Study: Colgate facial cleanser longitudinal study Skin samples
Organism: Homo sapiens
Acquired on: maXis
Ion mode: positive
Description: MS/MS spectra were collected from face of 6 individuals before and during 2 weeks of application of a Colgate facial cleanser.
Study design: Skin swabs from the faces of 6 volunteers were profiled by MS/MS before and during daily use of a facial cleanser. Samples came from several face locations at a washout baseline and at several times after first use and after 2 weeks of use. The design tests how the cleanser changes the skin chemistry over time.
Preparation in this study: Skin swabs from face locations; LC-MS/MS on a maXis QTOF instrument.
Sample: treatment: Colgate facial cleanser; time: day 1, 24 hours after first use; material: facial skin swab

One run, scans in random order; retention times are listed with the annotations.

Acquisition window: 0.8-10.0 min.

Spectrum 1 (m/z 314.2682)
strong (>30%): 239.2360 [C16H31O+ (C2H5NO2 lost)] 314.2657 [C18H36NO3+ precursor]
medium (5-30%): 76.0398 [C2H6NO2+] 83.0875 95.0848 [C7H11+] 97.1046 117.0650 149.0606 151.1536 152.1506 179.1767 191.1414 221.2277 [C16H29+ (C2H7NO3 lost)] 227.1782 240.2353 263.2308 266.2109 [C16H28NO2+ (C2H8O lost)] 295.2514 296.2625
weak (<5%): 173.1294 212.1444 240.7877
Identity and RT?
[M+H]+ of C18H35NO3: N-palmitoylglycine, CCCCCCCCCCCCCCCC(=O)NCC(=O)O, or an isomer much like it. Class: Carboxylic acids and derivatives. Estimated probability 0.93. Retention time: 409 s.
Candidates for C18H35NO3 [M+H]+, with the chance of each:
N-palmitoylglycine, CCCCCCCCCCCCCCCC(=O)NCC(=O)O (0.43)
other (0.57)

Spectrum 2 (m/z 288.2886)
strong (>30%): 270.2780 [C17H36NO+ (H2O lost)] 288.2903 [C17H38NO2+ precursor]
medium (5-30%): 97.0988 125.0975 173.1178 240.2696 [C16H34N+ (CH4O2 lost)] 252.2679 [C17H34N+ (2 H2O lost)] 253.2729 271.2900
weak (<5%): 95.0843 [C7H11+] 109.0966 135.1154 [C10H15+] 175.1027 229.1713 235.0634 242.1803 253.2069 269.1980 272.2750
Identity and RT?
Likely formula C17H37NO2 ([M+H]+, ion C17H38NO2+). Estimated probability 0.95. Retention time: 324 s.

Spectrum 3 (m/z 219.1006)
strong (>30%): 219.1007 [C13H15O3+ precursor]
medium (5-30%): 159.0806 [C11H11O+ (C2H4O2 lost)] 169.0634 [C12H9O+ (CH6O2 lost)] 174.0660 189.0894 [C12H13O2+ (CH2O lost)] 190.0976 201.0902 [C13H13O2+ (H2O lost)]
weak (<5%): 91.0534 [C7H7+] 109.1015 111.0782 130.0735 131.0885 144.0907 154.1633 157.0607 157.1211 158.0749 161.0600 [C10H9O2+ (C3H6O lost)] 163.0748 [C10H11O2+ (C3H4O lost)] 165.0863 171.0689 173.0960 [C12H13O+ (CH2O2 lost)] 175.0816 183.1053 202.0903
What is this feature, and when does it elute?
The ion is C13H15O3+. Estimated probability 1.00. Retention time: 163 s.

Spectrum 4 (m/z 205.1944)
strong (>30%): 205.1954 [C15H25+ precursor]
medium (5-30%): 81.0712 93.0691 [C7H9+] 107.0859 [C8H11+ (C7H14 lost)] 122.1075 135.1178 [C10H15+ (C5H10 lost)]
weak (<5%): 93.0860
Which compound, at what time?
The ion is C15H25+. Estimated probability 1.00. Retention time: 414 s.

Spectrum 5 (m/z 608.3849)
strong (>30%): 608.3820 [C26H58NO14+ precursor]
medium (5-30%): 133.0840 177.1121 [C8H17O4+] 267.1545 591.3560 [C26H55O14+ (NH3 lost)] 592.3546 [C25H54NO14+ (CH4 lost)]
weak (<5%): 89.0578 131.0666 133.0290 [C8H5O2+] 136.0725 137.0625 157.0774 157.1022 [C12H13+] 221.1337 [C17H17+] 239.1509 265.1643 [C12H25O6+] 268.1610 281.1313 [C22H17+] 283.1761 [C12H27O7+] 311.1278 [C19H19O4+] 332.1335 [C14H22NO8+] 333.1641 365.2277 367.2057 415.1202 415.2563 [C18H39O10+] 441.2678 605.2021
Annotation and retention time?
The ion is C26H58NO14+. Class: Organooxygen compounds. Estimated probability 0.97. Retention time: 175 s.

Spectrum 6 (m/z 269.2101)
strong (>30%): 95.0866 [C7H11+] 107.0865 [C8H11+] 121.1022 [C9H13+] 147.1161 [C11H15+] 205.1957 [C15H25+ (CH2O2 + H2O lost)] 233.1882 [C16H25O+ (2 H2O lost)] 233.2254 251.1998 [C16H27O2+ (H2O lost)] 251.2385
medium (5-30%): 99.0812 [C6H11O+] 115.0792 135.1132 140.1585 149.1326 [C11H17+] 163.1153 171.1303 179.1782 [C13H23+ (C3H6O3 lost)] 181.1601 185.1479 195.1742 [C13H23O+ (C3H6O2 lost)] 208.1814 212.2073 215.1808 [C16H23+ (3 H2O lost)] 223.1617 229.2134 234.1919 234.2237 250.1524
Which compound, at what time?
The ion is C16H29O3+. Estimated probability 0.98. Retention time: 362 s.

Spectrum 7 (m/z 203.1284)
strong (>30%): 203.1284 [C10H19O4+ precursor]
medium (5-30%): 97.1019 [C7H13+] 121.1006 [C9H13+ (CH6O4 lost)] 139.1102 [C9H15O+ (CH2O2 + H2O lost)]
weak (<5%): 95.0850 [C7H11+] 184.1051 185.0951 185.1131
Annotation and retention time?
Likely formula C10H18O4 ([M+H]+, ion C10H19O4+). Estimated probability 0.97. Retention time: 211 s.
Candidates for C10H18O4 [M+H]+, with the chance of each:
Sebacic acid, O=C(O)CCCCCCCCC(=O)O (0.21)
other (0.79)

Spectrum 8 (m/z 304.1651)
strong (>30%): 205.0973 [C11H13N2O2+ (C5H9NO lost)] 304.1656 [C16H22N3O3+ precursor]
medium (5-30%): 107.0862 [C8H11+] 132.0973 133.0800 145.0183 159.0907 [C10H11N2+] 162.1045 170.0573 174.0707 177.0672 186.0818 188.0688 [C11H10NO2+] 201.0435 206.0834 227.1420 245.1353 247.1417 [C14H19N2O2+ (C2H3NO lost)] 269.1381 285.1366 286.1366 287.1413 288.1273 295.0998 302.1487 302.2179
weak (<5%): 111.0771 207.1434
Identity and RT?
Likely formula C16H21N3O3 ([M+H]+, ion C16H22N3O3+). Estimated probability 0.92. Retention time: 141 s.
Candidates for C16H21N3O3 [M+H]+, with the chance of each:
Val-trp, CC(C)C(N)C(=O)NC(Cc1c[nH]c2ccccc12)C(=O)O (0.43)
2-(2-aminopentanoylamino)-3-(1H-indol-3-yl)propanoic acid, CCCC(N)C(=O)NC(Cc1c[nH]c2ccccc12)C(=O)O (0.05)
other (0.52)

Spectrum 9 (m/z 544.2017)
strong (>30%): 181.0490 [C9H9O4+] 343.0956
medium (5-30%): 155.0368 174.0815 176.1059 [C11H14NO+] 178.0815 183.0573 185.0823 185.1266 186.0796 189.0375 [C7H9O6+] 199.0569 230.1512 256.0944 261.1291 [C19H17O+] 267.1541 269.1848 287.0805 311.1603 329.1745 [C20H25O4+] 335.1913 337.1045 344.1003 528.2891 541.2526
weak (<5%): 109.0265 173.1003 490.4929
Annotation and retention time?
Likely formula C24H30O13 ([M+NH4]+, ion C24H34NO13+). Estimated probability 0.91. Retention time: 193 s.
Candidates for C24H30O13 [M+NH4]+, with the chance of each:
COc1cc(C(=O)OCC2OC(Oc3cc(OC)c(OC)c(OC)c3)C(O)C(O)C2O)cc(OC)c1O (0.20)
other (0.80)
